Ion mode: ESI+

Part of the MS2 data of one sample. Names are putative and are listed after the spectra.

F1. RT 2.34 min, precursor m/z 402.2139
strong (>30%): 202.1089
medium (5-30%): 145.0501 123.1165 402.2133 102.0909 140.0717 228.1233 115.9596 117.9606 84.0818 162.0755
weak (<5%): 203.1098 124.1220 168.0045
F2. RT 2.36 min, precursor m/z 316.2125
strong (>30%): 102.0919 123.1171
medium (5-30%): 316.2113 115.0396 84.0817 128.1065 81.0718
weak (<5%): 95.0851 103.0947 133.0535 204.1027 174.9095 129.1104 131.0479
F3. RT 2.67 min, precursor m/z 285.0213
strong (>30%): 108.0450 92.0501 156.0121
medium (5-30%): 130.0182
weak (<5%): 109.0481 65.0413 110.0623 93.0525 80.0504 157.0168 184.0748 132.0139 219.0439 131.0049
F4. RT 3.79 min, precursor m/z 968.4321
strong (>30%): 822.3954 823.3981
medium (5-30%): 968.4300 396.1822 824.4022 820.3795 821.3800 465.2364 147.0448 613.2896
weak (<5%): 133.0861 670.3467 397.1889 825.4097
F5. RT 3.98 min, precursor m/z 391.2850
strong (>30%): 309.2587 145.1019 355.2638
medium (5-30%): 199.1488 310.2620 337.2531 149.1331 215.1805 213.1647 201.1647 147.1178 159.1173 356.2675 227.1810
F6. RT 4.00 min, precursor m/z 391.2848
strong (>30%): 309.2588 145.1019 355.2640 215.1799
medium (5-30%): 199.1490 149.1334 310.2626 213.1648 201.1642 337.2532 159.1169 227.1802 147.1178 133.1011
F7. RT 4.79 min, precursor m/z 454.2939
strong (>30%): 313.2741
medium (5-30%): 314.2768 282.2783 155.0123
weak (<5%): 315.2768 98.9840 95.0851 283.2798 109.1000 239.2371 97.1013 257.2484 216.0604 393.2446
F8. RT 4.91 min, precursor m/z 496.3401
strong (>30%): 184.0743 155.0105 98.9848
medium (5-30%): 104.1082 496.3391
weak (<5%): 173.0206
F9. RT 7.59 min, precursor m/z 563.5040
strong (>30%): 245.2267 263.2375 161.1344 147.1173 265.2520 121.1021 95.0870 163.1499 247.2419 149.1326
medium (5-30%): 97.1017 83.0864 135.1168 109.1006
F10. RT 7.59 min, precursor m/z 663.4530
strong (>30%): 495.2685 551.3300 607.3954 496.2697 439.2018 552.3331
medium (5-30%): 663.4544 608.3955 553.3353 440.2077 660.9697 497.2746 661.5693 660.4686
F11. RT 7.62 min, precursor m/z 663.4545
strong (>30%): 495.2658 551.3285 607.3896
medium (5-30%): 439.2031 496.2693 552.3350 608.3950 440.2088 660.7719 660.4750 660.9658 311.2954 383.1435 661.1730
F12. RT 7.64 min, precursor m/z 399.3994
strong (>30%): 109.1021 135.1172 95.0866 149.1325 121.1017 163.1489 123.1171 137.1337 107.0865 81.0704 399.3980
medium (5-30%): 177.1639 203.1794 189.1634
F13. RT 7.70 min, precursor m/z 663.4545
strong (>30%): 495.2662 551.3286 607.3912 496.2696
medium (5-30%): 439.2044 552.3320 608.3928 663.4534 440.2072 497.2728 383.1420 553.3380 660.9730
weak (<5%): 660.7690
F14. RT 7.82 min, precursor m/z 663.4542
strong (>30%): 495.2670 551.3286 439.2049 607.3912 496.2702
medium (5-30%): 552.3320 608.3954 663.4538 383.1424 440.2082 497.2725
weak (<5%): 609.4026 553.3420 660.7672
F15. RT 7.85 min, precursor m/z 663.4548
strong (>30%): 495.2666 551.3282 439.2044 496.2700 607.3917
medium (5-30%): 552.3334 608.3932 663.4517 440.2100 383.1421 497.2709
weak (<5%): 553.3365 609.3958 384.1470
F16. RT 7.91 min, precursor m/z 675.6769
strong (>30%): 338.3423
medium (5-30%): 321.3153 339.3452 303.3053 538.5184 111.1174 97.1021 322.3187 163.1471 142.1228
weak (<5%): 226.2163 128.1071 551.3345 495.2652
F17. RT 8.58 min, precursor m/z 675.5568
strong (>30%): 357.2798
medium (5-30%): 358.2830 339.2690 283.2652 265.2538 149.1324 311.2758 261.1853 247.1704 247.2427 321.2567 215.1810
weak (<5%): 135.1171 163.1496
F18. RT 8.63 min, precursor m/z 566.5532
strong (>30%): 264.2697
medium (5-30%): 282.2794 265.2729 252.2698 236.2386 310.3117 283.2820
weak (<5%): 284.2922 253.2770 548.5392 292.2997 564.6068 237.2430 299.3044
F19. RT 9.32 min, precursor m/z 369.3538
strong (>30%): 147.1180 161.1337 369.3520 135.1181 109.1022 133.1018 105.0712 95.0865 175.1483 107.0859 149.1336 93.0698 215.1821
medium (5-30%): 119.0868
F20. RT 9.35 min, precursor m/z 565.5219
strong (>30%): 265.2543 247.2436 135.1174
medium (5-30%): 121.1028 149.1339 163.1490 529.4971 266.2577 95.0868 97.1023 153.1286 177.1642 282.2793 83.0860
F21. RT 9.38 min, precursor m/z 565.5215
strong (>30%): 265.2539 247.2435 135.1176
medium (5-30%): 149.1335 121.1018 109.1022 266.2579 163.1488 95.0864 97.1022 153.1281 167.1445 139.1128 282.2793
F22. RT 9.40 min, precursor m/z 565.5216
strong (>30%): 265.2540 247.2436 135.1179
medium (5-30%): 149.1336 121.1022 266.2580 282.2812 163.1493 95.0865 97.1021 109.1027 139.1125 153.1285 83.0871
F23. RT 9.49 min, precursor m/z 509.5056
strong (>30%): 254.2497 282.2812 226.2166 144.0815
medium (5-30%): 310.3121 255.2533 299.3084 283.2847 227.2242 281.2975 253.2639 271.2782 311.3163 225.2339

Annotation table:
F1 (402.2139): C19H32NO8+; most likely C19H31NO8 as [M+H]+. No structure assigned.
Ranked candidates for C19H31NO8 [M+H]+: CC1(C)CC(OC(=O)CCC(=O)O)CC(C)(C)N1CCOC(=O)CCC(=O)O (in silico) (0.22) | other (0.78)
F2 (316.2125): C16H30NO5+; most likely C16H29NO5 as [M+H]+. No structure assigned.
Ranked candidates for C16H29NO5 [M+H]+: COC(=O)CCC(=O)OCCN1C(C)(C)CC(O)CC1(C)C (0.11) | CC1(C)CC(OC(=O)CCCC(=O)O)CC(C)(C)N1CCO (in silico) (0.03) | COC(=O)CCC(=O)OC1CC(C)(C)N(CCO)C(C)(C)C1 (in silico) (0.03) | other (0.83)
F3 (285.0213): Fragment formulas: 156.0121 C6H6NO2S+, 108.0450 C6H6NO+, 92.0501 C6H6N+, 80.0504 C5H6N+. Neutral formula C10H9ClN4O2S ([M+H]+); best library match Sulfachloropyridazine, SMILES Nc1ccc(S(=O)(=O)Nc2ccc(Cl)nn2)cc1.
F4 (968.4321): No confident match or formula.
F5 (391.2850): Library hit: 12-Ketolithocholic acid; C24H38O4; [M+H]+; CC(CCC(=O)O)C1CCC2C3CCC4CC(O)CCC4(C)C3CC(=O)C12C.
F6 (391.2848): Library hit: 12-Ketolithocholic acid; C24H38O4; [M+H]+; CC(CCC(=O)O)C1CCC2C3CCC4CC(O)CCC4(C)C3CC(=O)C12C.
F7 (454.2939): [M+H]+ of LPE 16:0, C21H44NO7P (rule-based lipid annotation).
F8 (496.3401): LPC 16:0, C24H50NO7P, [M+H]+; lysophosphatidylcholine by its class-specific fragments.
F9 (563.5040): Fragments: 263.2375 C18H31O+, 245.2267 C18H29+. Composition C36H67O4+; not identified further. Confidence 0.97.
F10 (663.4530): Level 2: Tris(2,4-di-tert-butylphenyl)phosphate | C42H63O4P | [M+H]+ | CC(C)(C)c1ccc(OP(=O)(Oc2ccc(C(C)(C)C)cc2C(C)(C)C)Oc2ccc(C(C)(C)C)cc2C(C)(C)C)c(C(C)(C)C)c1
F11 (663.4545): Fragments: 551.3285 C34H48O4P+, 383.1435 C22H24O4P+. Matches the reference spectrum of Tris(2,4-di-tert-butylphenyl)phosphate. Formula C42H63O4P, ion [M+H]+, structure CC(C)(C)c1ccc(OP(=O)(Oc2ccc(C(C)(C)C)cc2C(C)(C)C)Oc2ccc(C(C)(C)C)cc2C(C)(C)C)c(C(C)(C)C)c1.
F12 (399.3994): Fragments: 135.1172 C10H15+, 109.1021 C8H13+, 95.0866 C7H11+. Composition C29H51+; not identified further. Likely class: Steroids and steroid derivatives. Confidence 0.92.
F13 (663.4545): Fragments: 551.3286 C34H48O4P+, 495.2662 C30H40O4P+. Putatively Tris(2,4-di-tert-butylphenyl)phosphate (C42H63O4P, [M+H]+): c1cc(OP(=O)(Oc2ccc(C(C)(C)C)cc2C(C)(C)C)Oc2ccc(C(C)(C)C)cc2C(C)(C)C)c(C(C)(C)C)cc1C(C)(C)C
F14 (663.4542): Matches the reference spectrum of Tris(2,4-di-tert-butylphenyl)phosphate. Formula C42H63O4P, ion [M+H]+, structure CC(C)(C)c1ccc(OP(=O)(Oc2ccc(C(C)(C)C)cc2C(C)(C)C)Oc2ccc(C(C)(C)C)cc2C(C)(C)C)c(C(C)(C)C)c1.
F15 (663.4548): Assigned ions: 607.3917 C38H56O4P+, 495.2666 C30H40O4P+, 439.2044 C26H32O4P+, 383.1421 C22H24O4P+. Neutral formula C42H63O4P ([M+H]+); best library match Tris(2,4-di-tert-butylphenyl)phosphate, SMILES CC(C)(C)c1ccc(OP(=O)(Oc2ccc(C(C)(C)C)cc2C(C)(C)C)Oc2ccc(C(C)(C)C)cc2C(C)(C)C)c(C(C)(C)C)c1.
F16 (675.6769): Fragments: 338.3423 C22H44NO+, 321.3153 C22H41O+, 303.3053 C22H39+. Composition C44H87N2O2+; not identified further. Likely class: Fatty Acyls. Confidence 0.99.
F17 (675.5568): Composition C42H75O6+; not identified further.
F18 (566.5532): Lipid: Cer 18:1;O2/18:0 (C36H71NO3, [M+H]+). Double-bond positions are not determined.
F19 (369.3538): Assigned ions: 161.1337 C12H17+, 147.1180 C11H15+. Composition C27H45+; not identified further. Confidence 1.00.
F20 (565.5219): Composition C36H69O4+; not identified further. Likely class: Fatty Acyls. Confidence 1.00.
F21 (565.5215): Composition C36H69O4+; not identified further.
F22 (565.5216): Fragment formulas: 265.2540 C18H33O+, 247.2436 C18H31+, 135.1179 C10H15+. Composition C36H69O4+; not identified further. Likely class: Fatty Acyls. Confidence 1.00.
F23 (509.5056): Peaks explained: 310.3121 C20H40NO+, 282.2812 C18H36NO+, 254.2497 C16H32NO+, 226.2166 C14H28NO+. C32H65N2O2+; most likely C32H64N2O2 as [M+H]+. No structure assigned. Confidence 0.94.
Ranked candidates for C32H64N2O2 [M+H]+: N-[2-(tetradecanoylamino)ethyl]hexadecanamide, CCCCCCCCCCCCCCCC(=O)NCCNC(=O)CCCCCCCCCCCCC (0.50) | other (0.50)
